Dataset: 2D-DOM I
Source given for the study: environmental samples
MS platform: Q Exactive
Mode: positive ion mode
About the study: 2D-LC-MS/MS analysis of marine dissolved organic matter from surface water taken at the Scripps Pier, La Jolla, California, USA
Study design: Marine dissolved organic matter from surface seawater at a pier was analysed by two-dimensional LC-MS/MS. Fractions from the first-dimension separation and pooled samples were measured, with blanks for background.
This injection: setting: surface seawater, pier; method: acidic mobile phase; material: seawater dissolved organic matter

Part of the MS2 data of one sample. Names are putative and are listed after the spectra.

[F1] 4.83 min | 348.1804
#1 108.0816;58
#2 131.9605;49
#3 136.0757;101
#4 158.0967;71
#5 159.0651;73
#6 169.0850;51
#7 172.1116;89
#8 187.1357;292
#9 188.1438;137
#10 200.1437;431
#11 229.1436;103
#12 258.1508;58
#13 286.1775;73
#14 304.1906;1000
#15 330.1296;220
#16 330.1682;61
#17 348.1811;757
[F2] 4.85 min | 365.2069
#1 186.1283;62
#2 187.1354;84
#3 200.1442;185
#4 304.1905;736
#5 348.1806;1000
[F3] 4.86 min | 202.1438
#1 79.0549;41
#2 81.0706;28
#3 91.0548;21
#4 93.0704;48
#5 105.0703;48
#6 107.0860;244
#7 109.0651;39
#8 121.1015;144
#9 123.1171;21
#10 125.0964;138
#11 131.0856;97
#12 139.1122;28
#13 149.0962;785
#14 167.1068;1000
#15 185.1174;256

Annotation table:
F1 (348.1804): Best ion formula, uncertain: C19H26NO5+.
Peak assignments: 108.0816: C7H10N+ | 136.0757: C8H10NO+ | 158.0967: C11H12N+ loss of C8H14O5 | 159.0651: C7H11O4+ loss of C12H15NO | 172.1116: C12H14N+ loss of C7H12O5 | 187.1357: C13H17N+• | 188.1438: C13H18N+ loss of C6H8O5 | 200.1437: C14H18N+ loss of C5H8O5 | 229.1436: C12H21O4+ loss of C7H5NO | 304.1906: C18H26NO3+ loss of CO2 | 348.1811: precursor
F2 (365.2069): The ion is C19H29N2O5+. Confidence 0.98.
Peak assignments: 186.1283: C13H16N+ loss of C6H13NO5 | 200.1442: C14H18N+ loss of C5H11NO5 | 304.1905: C18H26NO3+ loss of CH3NO2 | 348.1806: C19H26NO5+ loss of NH3
F3 (202.1438): C10H20NO3+; most likely C10H16O3 as [M+NH4]+. No structure assigned. Confidence 0.99.
Peak assignments: 79.0549: C6H7+ loss of C4H13NO3 | 93.0704: C7H9+ loss of C3H11NO3 | 105.0703: C8H9+ loss of C2H11NO3 | 107.0860: C8H11+ loss of C2H9NO3 | 121.1015: C9H13+ loss of CH7NO3 | 125.0964: C8H13O+ loss of C2H7NO2 | 131.0856: C10H11+ loss of H9NO3 | 149.0962: C10H13O+ loss of 2 H2O + NH3 | 167.1068: C10H15O2+ loss of H2O + NH3 | 185.1174: C10H17O3+ loss of NH3
Candidates for C10H16O3 [M+NH4]+, with the chance of each: CC(=O)CCCCC1CCC(=O)O1 (in silico) (0.17) | CC(=O)CCC1CC(=O)OC1(C)C (0.03) | 6,6-dimethyl-5-(2-oxopropyl)oxan-2-one, CC(=O)CC1CCC(=O)OC1(C)C (0.03) | none of these (0.77)
